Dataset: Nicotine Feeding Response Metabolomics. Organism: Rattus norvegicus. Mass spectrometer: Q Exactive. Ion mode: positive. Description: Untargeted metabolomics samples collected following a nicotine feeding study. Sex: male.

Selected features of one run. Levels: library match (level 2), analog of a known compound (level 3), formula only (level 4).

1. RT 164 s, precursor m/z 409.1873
Strong [above 25% of base peak]: m/z 188.071 [C11H10NO2+], 205.098 [C11H13N2O2+]
Medium [5-25%]: m/z 146.060 [C9H8NO+], 189.074
Weak [below 5%]: m/z 206.101
Ion formula C22H25N4O4+; adduct and structure open. Likely class: Indoles and derivatives. Estimated probability 0.99.
Chance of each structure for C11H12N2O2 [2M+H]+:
- Tryptophan, NC(Cc1c[nH]c2ccccc12)C(=O)O 0.30
- other 0.70

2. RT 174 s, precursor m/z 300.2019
Strong [above 25% of base peak]: m/z 89.060 [C4H9O2+ (*CCOCCO)], 133.086 [C6H13O3+ (*CCOCCOCCO)], 283.175 [C12H27O7+ (loss of NH3)]
Medium [5-25%]: m/z 177.113, 284.179
Weak [below 5%]: m/z 90.063, 134.090, 195.123
Best structure, with high confidence: Hexaethylene glycol, OCCOCCOCCOCCOCCOCCO (C12H26O7, [M+NH4]+). Likely class: Organooxygen compounds. Estimated probability 0.94.
Chance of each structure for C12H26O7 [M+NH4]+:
- Hexaethylene glycol, OCCOCCOCCOCCOCCOCCO 0.94
- other 0.06

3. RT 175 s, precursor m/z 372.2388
Strong [above 25% of base peak]: m/z 85.029 [C4H5O2+], 133.102 [C10H13+], 372.238 [C19H34NO6+ (precursor)]
Medium [5-25%]: m/z 60.081 [C3H10N+], 76.893, 82.085, 91.054 [C7H7+], 128.046, 131.086 [C10H11+], 147.118 [C11H15+], 148.147, 175.113 [C12H15O+], 193.124 [C12H17O2+], 225.055, 237.102, 243.066, 278.836, 287.056, 290.042, 308.775, 331.046
[M+H]+ of CAR 12:2;O2, C19H33NO6 (rule-based lipid annotation).

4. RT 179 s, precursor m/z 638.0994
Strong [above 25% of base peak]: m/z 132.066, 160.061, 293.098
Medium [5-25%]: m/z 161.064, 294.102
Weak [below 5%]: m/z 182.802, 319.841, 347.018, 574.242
Unknown.

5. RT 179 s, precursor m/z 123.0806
Strong [above 25% of base peak]: m/z 79.018 [C5H3O+ (loss of C3H8)], 123.081 [C8H11O+ (precursor)]
Medium [5-25%]: m/z 56.965, 70.013, 88.023, 95.049 [C6H7O+ (loss of C2H4)], 95.086 [C7H11+ (loss of CO)], 96.045, 100.024
Weak [below 5%]: m/z 67.055 [C5H7+ (loss of C3H4O)], 79.055 [C6H7+ (loss of C2H4O)], 81.070 [C6H9+ (loss of C2H2O)], 82.014, 83.061, 96.081, 101.025, 101.057, 105.034, 105.070 [C8H9+ (loss of H2O)], 115.054, 118.035, 119.037
Likely formula C8H10O ([M+H]+, ion C8H11O+). Estimated probability 0.95.

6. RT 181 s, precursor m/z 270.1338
Strong [above 25% of base peak]: m/z 132.081 [C9H10N+]
Medium [5-25%]: m/z 120.081 [C8H10N+], 133.085, 144.081 [C10H10N+], 174.092 [C11H12NO+ (loss of C2H8O4)], 234.113 [C13H16NO3+ (loss of 2 H2O)], 252.123 [C13H18NO4+ (loss of H2O)]
Weak [below 5%]: m/z 91.891, 123.117, 123.137, 160.076, 165.092, 170.097 [C12H12N+], 172.076 [C11H10NO+ (loss of C2H10O4)], 175.095, 198.092 [C13H12NO+ (loss of H8O4)], 270.133 [C13H20NO5+ (precursor)]
Best ion formula, uncertain: C13H20NO5+. Estimated probability 0.79.
Chance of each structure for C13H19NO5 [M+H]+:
- 2-[(4-methylanilino)methyl]oxane-2,3,4,5-tetrol, Cc1ccc(NCC2(O)OCC(O)C(O)C2O)cc1 0.16
- 3,4,5,6-tetrahydroxy-1-(4-methylanilino)hexan-2-one, Cc1ccc(NCC(=O)C(O)C(O)C(O)CO)cc1 0.16
- 3,4,5,6-tetrahydroxy-1-(N-methylanilino)hexan-2-one, CN(CC(=O)C(O)C(O)C(O)CO)c1ccccc1 0.04
- other 0.64

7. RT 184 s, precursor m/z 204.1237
Strong [above 25% of base peak]: m/z 109.065 [C7H9O+ (loss of C2H9NO3)], 130.050 [C5H8NO3+ (loss of C4H10O)], 146.060, 169.086 [C9H13O3+ (loss of H2O + NH3)], 188.071
Medium [5-25%]: m/z 56.050 [C3H6N+], 58.066 [C3H8N+], 81.070 [C6H9+], 102.055 [C4H8NO2+], 110.068, 118.065 [C8H8N+ (loss of CH10O4)], 123.081 [C8H11O+ (loss of CH7NO3)], 141.091 [C8H13O2+ (loss of CH5NO2)], 144.081, 159.092, 170.090
Weak [below 5%]: m/z 72.045, 72.081, 79.054, 97.065, 107.086, 126.128 [C8H16N+ (loss of CH2O4)], 127.076, 144.992, 145.065, 151.076, 164.055, 170.060, 187.097, 204.123 [C9H18NO4+ (precursor)]
Ion formula C9H18NO4+; adduct and structure open. Estimated probability 0.98.

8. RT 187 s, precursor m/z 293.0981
Strong [above 25% of base peak]: m/z 132.066 [C5H10NO3+], 160.061 [C6H10NO4+ (*CCN(CC(=O)O)CC(=O)O)]
Medium [5-25%]: m/z 86.060 [C4H8NO+], 88.039 [C3H6NO2+], 114.055 [C5H8NO2+], 161.064, 293.098 [C10H17N2O8+ (precursor)]
Weak [below 5%]: m/z 133.069
Neutral formula C10H16N2O8 ([M+H]+); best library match EDTA, SMILES O=C(O)CN(CCN(CC(=O)O)CC(=O)O)CC(=O)O. Class: Carboxylic acids and derivatives.

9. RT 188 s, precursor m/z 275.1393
Strong [above 25% of base peak]: m/z 144.081 [C10H10N+], 146.060 [C9H8NO+], 188.071 [C11H10NO2+ (loss of C4H9NO)]
Medium [5-25%]: m/z 61.935, 82.874, 100.992, 107.092, 132.081 [C9H10N+], 141.056, 145.085, 159.092 [C10H11N2+], 189.075, 202.086 [C12H12NO2+ (loss of C3H7NO)], 217.098 [C12H13N2O2+ (loss of C3H6O)], 248.883
Weak [below 5%]: m/z 59.936, 63.888
Likely formula C15H18N2O3 ([M+H]+, ion C15H19N2O3+). Likely class: Carboxylic acids and derivatives. Estimated probability 0.96.
Chance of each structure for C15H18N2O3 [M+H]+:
- CC(=O)CCNC(Cc1c[nH]c2ccccc12)C(=O)O (in silico) 0.21
- other 0.79

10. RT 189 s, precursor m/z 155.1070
Strong [above 25% of base peak]: m/z 57.034 [C3H5O+ (loss of C6H10O)], 95.086 [C7H11+ (loss of C2H4O2)], 97.065 [C6H9O+ (loss of C3H6O)], 113.096 [C7H13O+ (loss of C2H2O)], 113.964
Medium [5-25%]: m/z 51.941, 67.055 [C5H7+ (loss of C4H8O2)], 72.937, 81.070 [C6H9+ (loss of C3H6O2)], 99.044 [C5H7O2+ (loss of C4H8)], 105.073, 109.065 [C7H9O+ (loss of C2H6O)], 109.101 [C8H13+ (loss of CH2O2)], 110.072, 126.972, 129.066, 131.975, 137.097 [C9H13O+ (loss of H2O)], 149.961, 155.107 [C9H15O2+ (precursor)]
Weak [below 5%]: m/z 58.037, 58.066, 69.070 [C5H9+ (loss of C4H6O2)], 71.049 [C4H7O+ (loss of C5H8O)], 83.049, 90.959, 93.070, 95.050, 96.081, 111.080 [C7H11O+ (loss of C2H4O)], 113.060 [C6H9O2+ (loss of C3H6)]
Likely formula C9H14O2 ([M+H]+, ion C9H15O2+). Likely class: Organooxygen compounds. Estimated probability 0.91.
Chance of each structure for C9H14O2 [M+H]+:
- non-3-ene-2,7-dione, CCC(=O)CCC=CC(C)=O 0.26
- 4-methyloct-3-ene-2,6-dione, CCC(=O)CC(C)=CC(C)=O 0.15
- 4-methyloct-4-ene-3,6-dione, CCC(=O)C=C(C)C(=O)CC 0.05
- other 0.54

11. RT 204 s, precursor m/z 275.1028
Strong [above 25% of base peak]: m/z 159.092 [C10H11N2+], 184.076 [C12H10NO+ (loss of C2H5NO3)], 202.087 [C12H12NO2+ (loss of C2H3NO2)]
Medium [5-25%]: m/z 74.024 [C2H4NO2+], 130.065 [C9H8N+], 156.081 [C11H10N+], 160.095, 185.079, 185.108 [C12H13N2+ (loss of C2H2O4)], 188.071 [C11H10NO2+ (loss of C3H5NO2)], 203.090, 258.077 [C14H12NO4+ (loss of NH3)], 275.103 [C14H15N2O4+ (precursor)]
Weak [below 5%]: m/z 97.065, 115.076 [C6H11O2+], 139.076 [C8H11O2+], 158.807, 168.081 [C12H10N+], 170.059, 198.056, 240.065 [C14H10NO3+ (loss of H2O + NH3)]
Formula only (level 4): C14H14N2O4, [M+H]+.

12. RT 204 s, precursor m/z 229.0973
Strong [above 25% of base peak]: m/z 183.092 [C12H11N2+ (loss of CH2O2)], 229.097 [C13H13N2O2+ (precursor)]
Medium [5-25%]: m/z 93.070 [C7H9+], 97.065 [C6H9O+], 109.065 [C7H9O+], 111.081, 123.081, 184.096, 188.071 [C11H10NO2+ (loss of C2H3N)]
Weak [below 5%]: m/z 54.084, 71.049, 77.964, 95.086, 107.086, 109.102, 125.097, 129.114, 135.081 [C9H11O+ (loss of C4H2N2O)], 159.093, 162.895
Likely formula C13H12N2O2 ([M+H]+, ion C13H13N2O2+). Estimated probability 0.91.
Chance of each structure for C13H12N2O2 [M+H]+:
- CC1=NC(C(=O)O)Cc2c1[nH]c1ccccc21 0.34
- 1,4,5,10-tetrahydrophenazine-1-carboxylic acid, O=C(O)C1C=CCC2=C1Nc1ccccc1N2 0.17
- CC1=NCC(C(=O)O)c2c1[nH]c1ccccc21 0.06
- other 0.43

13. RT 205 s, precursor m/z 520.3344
Strong [above 25% of base peak]: m/z 89.060 [C4H9O2+], 133.086 [C6H13O3+]
Medium [5-25%]: m/z 72.081, 84.081, 86.097, 87.044 [C4H7O2+], 110.072, 129.103, 134.090, 177.112 [C8H17O4+]
Weak [below 5%]: m/z 78.870, 90.063, 180.024, 189.778, 348.686
Ion formula C22H50NO12+; adduct and structure open. Likely class: Organooxygen compounds. Estimated probability 0.98.

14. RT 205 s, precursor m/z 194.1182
Strong [above 25% of base peak]: m/z 91.054 [C7H7+], 135.044 [C8H7O2+ (loss of C3H9N)], 194.118 [C11H16NO2+ (precursor)]
Medium [5-25%]: m/z 58.066 [C3H8N+], 76.040 [C2H6NO2+], 135.117 [C10H15+ (loss of CHNO2)], 149.962, 170.973, 172.978
Weak [below 5%]: m/z 52.909, 61.075, 70.068, 82.977, 83.930, 86.005, 89.060, 91.890, 92.057, 93.070 [C7H9+], 103.956, 107.086 [C8H11+ (loss of C3H5NO2)], 109.065 [C7H9O+ (loss of C4H7NO)], 125.964, 126.972, 130.017, 131.951, 133.101 [C10H13+ (loss of CH3NO2)], 136.048, 142.979, 149.060 [C9H9O2+ (loss of C2H7N)], 149.096 [C10H13O+ (loss of CH3NO)], 153.033, 162.075, 167.972, 168.174, 184.914
Ion formula C11H16NO2+; adduct and structure open. Estimated probability 1.00.

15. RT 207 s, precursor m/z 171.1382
Strong [above 25% of base peak]: m/z 69.070 [C5H9+], 71.049 [C4H7O+], 83.086 [C6H11+ (loss of C4H8O2)], 88.953, 89.071, 93.070 [C7H9+ (loss of C3H10O2)], 100.112, 107.086 [C8H11+ (loss of C2H8O2)], 109.101 [C8H13+ (loss of C2H6O2)], 111.081 [C7H11O+ (loss of C3H8O)], 125.096 [C8H13O+ (loss of C2H6O)]
Medium [5-25%]: m/z 55.055 [C4H7+], 57.034 [C3H5O+], 67.055 [C5H7+], 72.045, 79.055 [C6H7+ (loss of C4H12O2)], 81.070 [C6H9+ (loss of C4H10O2)], 83.049 [C5H7O+ (loss of C5H12O)], 85.065 [C5H9O+ (loss of C5H10O)], 95.086 [C7H11+ (loss of C3H8O2)], 97.065 [C6H9O+ (loss of C4H10O)], 106.964, 109.065 [C7H9O+ (loss of C3H10O)], 112.084, 126.100, 130.017, 135.117 [C10H15+ (loss of 2 H2O)], 142.147, 147.990, 148.028, 148.977, 150.015, 153.091, 154.123, 171.139 [C10H19O2+ (precursor)]
Weak [below 5%]: m/z 130.967
Likely formula C10H18O2 ([M+H]+, ion C10H19O2+). Estimated probability 0.96.

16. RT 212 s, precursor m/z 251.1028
Strong [above 25% of base peak]: m/z 88.039 [C3H6NO2+], 94.065 [C6H8N+ (*c1ccccc1N)], 130.050 [C5H8NO3+ (*CC(NC(C)=O)C(=O)O)], 146.060 [C9H8NO+], 158.045 [C6H8NO4+ (*C(=O)CC(NC(C)=O)C(=O)O)], 174.055 [C10H8NO2+ (loss of C2H7NO2)], 192.066 [C10H10NO3+ (*C(CC(=O)c1ccccc1N)C(=O)O)]
Medium [5-25%]: m/z 60.045 [C2H6NO+], 70.029 [C3H4NO+], 120.045 [C7H6NO+ (*C(=O)c1ccccc1N)], 136.076 [C8H10NO+ (*CC(=O)c1ccccc1N)], 147.064, 150.055 [C8H8NO2+], 163.087 [C9H11N2O+ (loss of C3H4O3)], 175.059, 209.093 [C10H13N2O3+ (loss of C2H2O)], 233.092 [C12H13N2O3+ (loss of H2O)]
Weak [below 5%]: m/z 99.008 [C4H3O3+], 191.082 [C10H11N2O2+ (loss of C2H4O2)], 193.069, 251.103 [C12H15N2O4+ (precursor)]
C12H14N2O4, [M+H]+, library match (level 2). SMILES CC(=O)NC(CC(=O)c1ccccc1N)C(=O)O Stereochemistry is not determined.

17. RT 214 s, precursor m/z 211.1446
Strong [above 25% of base peak]: m/z 93.070 [C7H9+], 109.065 [C7H9O+], 133.102 [C10H13+ (loss of CH6N2O2)], 211.145 [C11H19N2O2+ (precursor)]
Medium [5-25%]: m/z 67.055 [C5H7+], 70.065 [C4H8N+], 81.070 [C6H9+], 86.097 [C5H12N+], 88.076 [C4H10NO+], 91.054 [C7H7+], 94.073, 95.049 [C6H7O+], 97.065 [C6H9O+], 98.096 [C6H12N+], 105.070 [C8H9+], 107.086 [C8H11+], 109.101 [C8H13+], 110.097 [C7H12N+], 111.081 [C7H11O+], 125.096 [C8H13O+ (loss of C3H6N2O)], 131.086 [C10H11+ (loss of CH8N2O2)], 134.105, 135.081 [C9H11O+ (loss of C2H8N2O)], 147.990, 150.128 [C10H16N+ (loss of CH3NO2)], 151.076 [C9H11O2+ (loss of C2H8N2)], 151.112 [C10H15O+ (loss of CH4N2O)], 152.107 [C9H14NO+ (loss of C2H5NO)], 153.091 [C9H13O2+ (loss of C2H6N2)], 168.139 [C10H18NO+ (loss of HNCO)], 194.118 [C11H16NO2+ (loss of NH3)], 195.138
Weak [below 5%]: m/z 80.948, 88.953, 97.101 [C7H13+], 99.044 [C5H7O2+]
Ion formula C11H19N2O2+; adduct and structure open. Estimated probability 0.99.

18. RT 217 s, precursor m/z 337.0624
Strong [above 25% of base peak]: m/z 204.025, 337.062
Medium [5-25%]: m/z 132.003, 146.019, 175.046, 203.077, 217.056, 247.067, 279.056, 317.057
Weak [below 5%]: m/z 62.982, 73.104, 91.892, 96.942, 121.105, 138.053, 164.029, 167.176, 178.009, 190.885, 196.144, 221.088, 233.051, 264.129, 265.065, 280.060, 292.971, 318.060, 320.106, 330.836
No annotation.
